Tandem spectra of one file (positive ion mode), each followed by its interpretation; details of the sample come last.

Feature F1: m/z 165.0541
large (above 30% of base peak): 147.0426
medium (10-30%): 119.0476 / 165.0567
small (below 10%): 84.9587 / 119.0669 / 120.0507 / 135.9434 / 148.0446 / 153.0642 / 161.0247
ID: The ion is C9H9O3+. Likely class: Cinnamic acids and derivatives. Retention time: 2.8 min.
Assigned peaks: m/z 119.0476 C8H7O+ loss of CH2O2; m/z 147.0426 C9H7O2+ loss of H2O

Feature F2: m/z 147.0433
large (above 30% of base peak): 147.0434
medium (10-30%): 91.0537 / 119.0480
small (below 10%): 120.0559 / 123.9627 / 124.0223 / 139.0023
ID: The ion is C9H7O2+. Retention time: 2.8 min.
Assigned peaks: m/z 91.0537 C7H7+ loss of C2O2; m/z 119.0480 C8H7O+ loss of CO; m/z 147.0434 precursor

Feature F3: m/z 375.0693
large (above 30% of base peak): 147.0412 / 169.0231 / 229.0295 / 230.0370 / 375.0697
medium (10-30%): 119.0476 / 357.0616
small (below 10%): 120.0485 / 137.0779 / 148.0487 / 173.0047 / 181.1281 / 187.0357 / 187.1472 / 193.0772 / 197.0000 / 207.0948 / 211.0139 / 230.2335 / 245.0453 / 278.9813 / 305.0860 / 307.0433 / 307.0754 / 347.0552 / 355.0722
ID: Ion C16H16NaO9+, likely [M+Na]+ of C16H16O9; structure open. Retention time: 2.8 min.
Candidates for C16H16O9 [M+Na]+, with the chance of each: 0.10 COC(=O)C(CC(=O)O)C(OC(=O)C=Cc1ccc(O)cc1)C(=O)O (in silico); 0.09 COC(=O)CC(C(=O)O)C(OC(=O)C=Cc1ccc(O)cc1)C(=O)O; 0.81 other
Assigned peaks: m/z 147.0412 C7H8NaO2+; m/z 173.0047 C4H6NaO6+; m/z 187.0357 C9H8NaO3+; m/z 229.0295 C7H10NaO7+; m/z 245.0453 C13H9O5+; m/z 375.0697 precursor

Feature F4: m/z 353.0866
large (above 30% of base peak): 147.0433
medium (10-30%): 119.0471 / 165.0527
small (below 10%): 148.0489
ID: Ion C16H17O9+, likely [M+H]+ of C16H16O9; structure open. Another ion of the same compound would help confirm this. Retention time: 2.9 min.
Assigned peaks: m/z 147.0433 C9H7O2+

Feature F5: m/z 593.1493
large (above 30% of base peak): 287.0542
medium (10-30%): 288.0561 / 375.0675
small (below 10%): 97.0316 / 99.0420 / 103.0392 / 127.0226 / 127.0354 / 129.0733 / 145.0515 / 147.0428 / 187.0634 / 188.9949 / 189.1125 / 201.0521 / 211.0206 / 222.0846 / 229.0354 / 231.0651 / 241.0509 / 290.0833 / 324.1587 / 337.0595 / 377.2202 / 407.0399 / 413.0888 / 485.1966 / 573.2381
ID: Level 3: C27H28O15 | [M+H]+ | CC(O)(CC(=O)O)CC(=O)OCC1OC(Oc2c(-c3ccc(O)cc3)oc3cc(O)cc(O)c3c2=O)C(O)C(O)C1O or isomer. Class: Lipids and lipid-like molecules / Saccharolipids. Retention time: 2.9 min.
Assigned peaks: m/z 103.0392 C4H7O3+; m/z 287.0542 C15H11O6+

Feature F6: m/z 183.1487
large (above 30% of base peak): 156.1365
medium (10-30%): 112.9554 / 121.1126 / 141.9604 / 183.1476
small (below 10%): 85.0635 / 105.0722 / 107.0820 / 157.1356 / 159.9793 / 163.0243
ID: Ion C10H19N2O+, likely [M+H]+ of C10H18N2O; structure open. Retention time: 2.9 min.
Candidates for C10H18N2O [M+H]+, with the chance of each: 0.04 2-methyl-2-(oxolan-2-ylmethylamino)butanenitrile, CCC(C)(C#N)NCC1CCCO1; 0.03 2-(oxolan-2-ylmethylamino)pentanenitrile, CCCC(C#N)NCC1CCCO1; 0.03 CN(CC1CCCO1)C(C)(C)C#N; 0.90 other
Assigned peaks: m/z 85.0635 C5H9O+ loss of C5H10N2; m/z 156.1365 C9H18NO+ loss of HCN; m/z 183.1476 precursor

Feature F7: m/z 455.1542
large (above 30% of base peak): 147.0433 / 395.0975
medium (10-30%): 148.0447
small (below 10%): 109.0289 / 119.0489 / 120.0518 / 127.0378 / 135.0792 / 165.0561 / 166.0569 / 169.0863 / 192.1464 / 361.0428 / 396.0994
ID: Ion C21H27O11+, likely [M+H]+ of C21H26O11; structure open. Likely class: Cinnamic acids and derivatives. Retention time: 3.0 min.
Assigned peaks: m/z 119.0489 C8H7O+; m/z 127.0378 C6H7O3+; m/z 147.0433 C9H7O2+; m/z 395.0975 C18H19O10+ loss of C3H8O

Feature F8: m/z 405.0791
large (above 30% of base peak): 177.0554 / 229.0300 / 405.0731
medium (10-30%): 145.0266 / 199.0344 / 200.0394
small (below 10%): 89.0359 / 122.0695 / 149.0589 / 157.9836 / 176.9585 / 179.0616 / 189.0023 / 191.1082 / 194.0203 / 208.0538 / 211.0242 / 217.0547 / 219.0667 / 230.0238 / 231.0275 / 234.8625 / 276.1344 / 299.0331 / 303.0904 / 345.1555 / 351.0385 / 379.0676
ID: Ion C17H18NaO10+, likely [M+Na]+ of C17H18O10; structure open. Retention time: 3.1 min.
Candidates for C17H18O10 [M+Na]+, with the chance of each: 0.21 COC(=O)C(O)C1OC(=O)C(O)C1OC(=O)C=Cc1ccc(O)c(OC)c1; 0.09 COC(=O)C(CC(=O)O)C(OC(=O)C=Cc1ccc(O)c(OC)c1)C(=O)O (in silico); 0.03 COC(=O)C(OC(=O)C=Cc1ccc(O)c(OC)c1)C(CC(=O)O)C(=O)O (in silico); 0.67 other
Assigned peaks: m/z 177.0554 C10H9O3+; m/z 189.0023 C6H5O7+; m/z 199.0344 C10H8NaO3+; m/z 211.0242 C9H7O6+; m/z 229.0300 C7H10NaO7+

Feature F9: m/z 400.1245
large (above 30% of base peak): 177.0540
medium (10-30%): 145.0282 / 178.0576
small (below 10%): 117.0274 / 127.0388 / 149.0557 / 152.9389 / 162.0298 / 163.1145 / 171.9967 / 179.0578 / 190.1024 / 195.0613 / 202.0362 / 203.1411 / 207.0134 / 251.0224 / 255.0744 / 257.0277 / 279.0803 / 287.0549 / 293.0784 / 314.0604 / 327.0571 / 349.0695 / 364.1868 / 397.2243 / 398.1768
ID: Ion C17H22NO10+, likely [M+NH4]+ of C17H18O10; structure open. Another ion of the same compound would help confirm this. Retention time: 3.1 min.
Assigned peaks: m/z 127.0388 C6H7O3+; m/z 145.0282 C9H5O2+; m/z 177.0540 C10H9O3+; m/z 257.0277 C10H9O8+

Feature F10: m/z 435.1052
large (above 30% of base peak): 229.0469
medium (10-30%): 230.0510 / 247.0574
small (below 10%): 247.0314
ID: The ion is C22H20NaO8+. Retention time: 4.2 min.

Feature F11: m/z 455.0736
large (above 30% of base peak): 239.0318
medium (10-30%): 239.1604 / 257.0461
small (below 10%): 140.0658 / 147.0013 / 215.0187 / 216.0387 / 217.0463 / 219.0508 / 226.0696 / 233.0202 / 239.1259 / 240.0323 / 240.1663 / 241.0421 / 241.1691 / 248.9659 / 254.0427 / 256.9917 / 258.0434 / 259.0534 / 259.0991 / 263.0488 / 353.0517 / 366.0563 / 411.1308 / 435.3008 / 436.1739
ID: The ion is C24H16NaO8+. Likely class: Coumarins and derivatives. Retention time: 4.3 min.

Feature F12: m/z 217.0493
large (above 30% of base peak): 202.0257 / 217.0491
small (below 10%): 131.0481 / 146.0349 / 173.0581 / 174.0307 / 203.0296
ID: The ion is C12H9O4+. Likely class: Coumarins and derivatives. Retention time: 4.3 min.
Assigned peaks: m/z 173.0581 C11H9O2+ loss of CO2; m/z 217.0491 precursor

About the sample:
Organism: Citrus medica
Acquired on: maXis 4G
Extract: ethanol
Strain: Citron
Material: leaf
Title: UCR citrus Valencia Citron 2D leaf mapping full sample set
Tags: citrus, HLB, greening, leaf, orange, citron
